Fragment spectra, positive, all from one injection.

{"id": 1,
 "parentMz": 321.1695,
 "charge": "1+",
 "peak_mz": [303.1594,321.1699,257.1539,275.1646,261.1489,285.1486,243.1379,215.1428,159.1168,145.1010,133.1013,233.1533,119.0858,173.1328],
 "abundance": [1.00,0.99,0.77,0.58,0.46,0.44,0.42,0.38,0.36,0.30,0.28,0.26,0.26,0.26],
 "label": ["C18H23O4+ (loss of H2O)","C18H25O5+ (precursor)","C17H21O2+ (loss of CH2O2 + H2O)","C17H23O3+ (loss of CH2O2)","C16H21O3+ (loss of C2H4O2)","C18H21O3+ (loss of 2 H2O)","C16H19O2+ (loss of C2H6O3)","C15H19O+","C12H15+","","C10H13+","","C9H11+","C13H17+"]}
Assignment: Likely formula C18H24O5 ([M+H]+, ion C18H25O5+). Confidence 0.89. RT = 476 s

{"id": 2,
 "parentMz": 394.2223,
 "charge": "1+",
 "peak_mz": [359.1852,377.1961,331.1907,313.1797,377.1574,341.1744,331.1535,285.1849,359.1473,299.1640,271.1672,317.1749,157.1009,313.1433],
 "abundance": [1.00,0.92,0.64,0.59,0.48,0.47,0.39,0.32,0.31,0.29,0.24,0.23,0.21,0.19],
 "label": ["C21H27O5+ (loss of H2O + NH3)","C21H29O6+ (loss of NH3)","C20H27O4+ (loss of CH5NO2)","C20H25O3+ (loss of CH7NO3)","","C21H25O4+ (loss of 2 H2O + NH3)","","C19H25O2+","","C19H23O3+ (loss of C2H9NO3)","","C19H25O4+ (loss of C2H7NO2)","C12H13+","C19H21O4+ (loss of C2H11NO2)"]}
Assignment: Likely formula C21H28O6 ([M+NH4]+, ion C21H32NO6+). Confidence 0.97. RT = 477 s

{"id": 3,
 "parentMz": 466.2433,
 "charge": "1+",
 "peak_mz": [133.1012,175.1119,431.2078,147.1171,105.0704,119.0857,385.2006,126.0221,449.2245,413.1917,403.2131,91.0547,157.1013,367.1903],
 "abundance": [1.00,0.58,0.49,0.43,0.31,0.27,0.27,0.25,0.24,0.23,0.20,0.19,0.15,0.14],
 "label": ["C10H13+","C12H15O+","C24H31O7+ (loss of H2O + NH3)","C11H15+","C8H9+","C9H11+","C23H29O5+ (loss of CH7NO3)","","","","C23H31O6+ (loss of CH5NO2)","C7H7+","C12H13+","C23H27O4+ (loss of CH9NO4)"]}
Assignment: Likely formula C24H32O8 ([M+NH4]+, ion C24H36NO8+). Confidence 0.94. RT = 479 s

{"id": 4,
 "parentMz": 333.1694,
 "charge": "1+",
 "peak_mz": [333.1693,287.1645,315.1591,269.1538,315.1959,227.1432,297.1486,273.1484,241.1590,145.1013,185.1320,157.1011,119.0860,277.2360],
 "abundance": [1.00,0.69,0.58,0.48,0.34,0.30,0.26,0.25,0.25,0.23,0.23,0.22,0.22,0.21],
 "label": ["C19H25O5+ (precursor)","C18H23O3+ (loss of CH2O2)","C19H23O4+ (loss of H2O)","C18H21O2+ (loss of CH2O2 + H2O)","","C16H19O+","C19H21O3+ (loss of 2 H2O)","C17H21O3+ (loss of C2H4O2)","C17H21O+ (loss of C2H4O4)","","","C12H13+","C9H11+",""]}
Assignment: The ion is C19H25O5+. Confidence 1.00. RT = 480 s

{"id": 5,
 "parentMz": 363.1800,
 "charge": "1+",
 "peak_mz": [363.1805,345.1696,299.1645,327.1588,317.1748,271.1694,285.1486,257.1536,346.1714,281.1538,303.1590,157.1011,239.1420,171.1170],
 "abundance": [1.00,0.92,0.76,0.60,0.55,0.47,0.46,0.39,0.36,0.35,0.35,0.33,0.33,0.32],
 "label": ["C20H27O6+ (precursor)","C20H25O5+ (loss of H2O)","C19H23O3+ (loss of CH2O2 + H2O)","C20H23O4+ (loss of 2 H2O)","C19H25O4+ (loss of CH2O2)","C18H23O2+ (loss of C2H4O4)","C18H21O3+ (loss of C2H6O3)","C17H21O2+","","C19H21O2+ (loss of CH6O4)","C18H23O4+ (loss of C2H4O2)","C12H13+","","C13H15+"]}
Assignment: The ion is C20H27O6+. Confidence 1.00. RT = 480 s

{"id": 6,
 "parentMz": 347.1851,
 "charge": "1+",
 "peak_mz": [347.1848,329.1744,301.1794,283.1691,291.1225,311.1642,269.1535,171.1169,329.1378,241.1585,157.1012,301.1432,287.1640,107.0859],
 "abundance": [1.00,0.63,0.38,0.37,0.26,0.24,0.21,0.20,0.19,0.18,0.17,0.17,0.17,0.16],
 "label": ["C20H27O5+ (precursor)","C20H25O4+ (loss of H2O)","","C19H23O2+ (loss of CH2O2 + H2O)","C16H19O5+ (loss of C4H8)","C20H23O3+ (loss of 2 H2O)","C18H21O2+ (loss of C2H6O3)","C13H15+","","C17H21O+","C12H13+","C18H21O4+ (loss of C2H6O)","C18H23O3+ (loss of C2H4O2)","C8H11+"]}
Assignment: The ion is C20H27O5+. Confidence 1.00. RT = 481 s

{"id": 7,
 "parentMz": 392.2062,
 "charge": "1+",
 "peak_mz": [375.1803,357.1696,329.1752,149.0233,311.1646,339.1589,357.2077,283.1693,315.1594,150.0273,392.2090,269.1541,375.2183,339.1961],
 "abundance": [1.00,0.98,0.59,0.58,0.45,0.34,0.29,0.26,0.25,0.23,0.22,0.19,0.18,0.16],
 "label": ["C21H27O6+ (loss of NH3)","C21H25O5+ (loss of H2O + NH3)","C20H25O4+ (loss of CH5NO2)","C8H5O3+","C20H23O3+ (loss of CH7NO3)","C21H23O4+ (loss of 2 H2O + NH3)","","C19H23O2+","C19H23O4+ (loss of C2H7NO2)","","C21H30NO6+ (precursor)","C18H21O2+","",""]}
Assignment: Likely formula C21H26O6 ([M+NH4]+, ion C21H30NO6+). Confidence 0.89. RT = 481 s

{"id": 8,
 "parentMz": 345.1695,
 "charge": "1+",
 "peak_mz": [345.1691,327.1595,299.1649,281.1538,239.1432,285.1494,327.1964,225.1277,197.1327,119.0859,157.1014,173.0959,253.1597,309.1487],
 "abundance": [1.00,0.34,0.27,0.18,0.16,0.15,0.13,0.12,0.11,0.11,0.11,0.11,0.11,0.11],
 "label": ["C20H25O5+ (precursor)","C20H23O4+ (loss of H2O)","C19H23O3+ (loss of CH2O2)","C19H21O2+ (loss of CH2O2 + H2O)","C17H19O+","C18H21O3+ (loss of C2H4O2)","","C16H17O+","C15H17+","C9H11+","C12H13+","C12H13O+","C18H21O+ (loss of C2H4O4)","C20H21O3+ (loss of 2 H2O)"]}
Assignment: The ion is C20H25O5+. Confidence 1.00. RT = 482 s

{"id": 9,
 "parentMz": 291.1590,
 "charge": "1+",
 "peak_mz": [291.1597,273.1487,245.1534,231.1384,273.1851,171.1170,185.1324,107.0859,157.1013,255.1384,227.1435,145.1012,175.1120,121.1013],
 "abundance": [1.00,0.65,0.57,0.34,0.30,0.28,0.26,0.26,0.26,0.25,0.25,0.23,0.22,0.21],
 "label": ["C17H23O4+ (precursor)","C17H21O3+ (loss of H2O)","C16H21O2+ (loss of CH2O2)","C15H19O2+ (loss of C2H4O2)","","C13H15+","C14H17+","C8H11+","C12H13+","C17H19O2+ (loss of 2 H2O)","C16H19O+ (loss of CH2O2 + H2O)","","C12H15O+","C9H13+"]}
Assignment: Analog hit: artemisinin | CC1CCC2C(C)C(=O)OC3OC4(C)CCC1C32OO4 | [M+H-H2O]+ | delta +26.0157 | +C2H2. Ion formula C17H23O4+. The formula is firmer than the structure. RT = 482 s

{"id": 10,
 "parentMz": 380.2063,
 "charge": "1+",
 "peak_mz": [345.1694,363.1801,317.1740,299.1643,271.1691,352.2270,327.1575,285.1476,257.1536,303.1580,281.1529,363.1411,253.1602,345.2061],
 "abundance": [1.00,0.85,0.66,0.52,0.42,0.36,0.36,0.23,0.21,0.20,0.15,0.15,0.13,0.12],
 "label": ["C20H25O5+ (loss of H2O + NH3)","C20H27O6+ (loss of NH3)","","C19H23O3+ (loss of CH7NO3)","C18H23O2+","","","","C17H21O2+","","","","C18H21O+",""]}
Assignment: Likely formula C20H26O6 ([M+NH4]+, ion C20H30NO6+). Confidence 0.97. RT = 483 s

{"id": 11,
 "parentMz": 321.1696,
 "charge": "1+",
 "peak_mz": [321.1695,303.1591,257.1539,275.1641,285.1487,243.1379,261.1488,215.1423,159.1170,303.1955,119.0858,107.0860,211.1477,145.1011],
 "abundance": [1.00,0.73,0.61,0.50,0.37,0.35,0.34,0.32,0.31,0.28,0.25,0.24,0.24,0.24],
 "label": ["C18H25O5+ (precursor)","C18H23O4+ (loss of H2O)","C17H21O2+ (loss of CH2O2 + H2O)","C17H23O3+ (loss of CH2O2)","C18H21O3+ (loss of 2 H2O)","C16H19O2+ (loss of C2H6O3)","C16H21O3+ (loss of C2H4O2)","","C12H15+","","C9H11+","C8H11+","",""]}
Assignment: Likely formula C18H24O5 ([M+H]+, ion C18H25O5+). Confidence 0.89. RT = 483 s

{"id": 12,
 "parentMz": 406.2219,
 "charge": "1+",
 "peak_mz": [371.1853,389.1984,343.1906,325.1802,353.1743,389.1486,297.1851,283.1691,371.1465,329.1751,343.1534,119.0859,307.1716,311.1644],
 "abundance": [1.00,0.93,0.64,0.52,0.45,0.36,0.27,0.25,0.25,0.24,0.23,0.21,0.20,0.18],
 "label": ["C22H27O5+ (loss of H2O + NH3)","C22H29O6+ (loss of NH3)","C21H27O4+ (loss of CH5NO2)","C21H25O3+ (loss of CH7NO3)","C22H25O4+ (loss of 2 H2O + NH3)","","C20H25O2+","C19H23O2+","","C20H25O4+ (loss of C2H7NO2)","","C9H11+","","C20H23O3+ (loss of C2H9NO3)"]}
Assignment: Likely formula C22H28O6 ([M+NH4]+, ion C22H32NO6+). Confidence 0.96. RT = 483 s

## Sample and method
Source given for the study: environmental samples
Mass spectrometer: Q Exactive
Preparation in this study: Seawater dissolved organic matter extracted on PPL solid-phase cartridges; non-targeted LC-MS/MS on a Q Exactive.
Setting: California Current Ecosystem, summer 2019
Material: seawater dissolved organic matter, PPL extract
Extract: PPL solid-phase extraction
Study: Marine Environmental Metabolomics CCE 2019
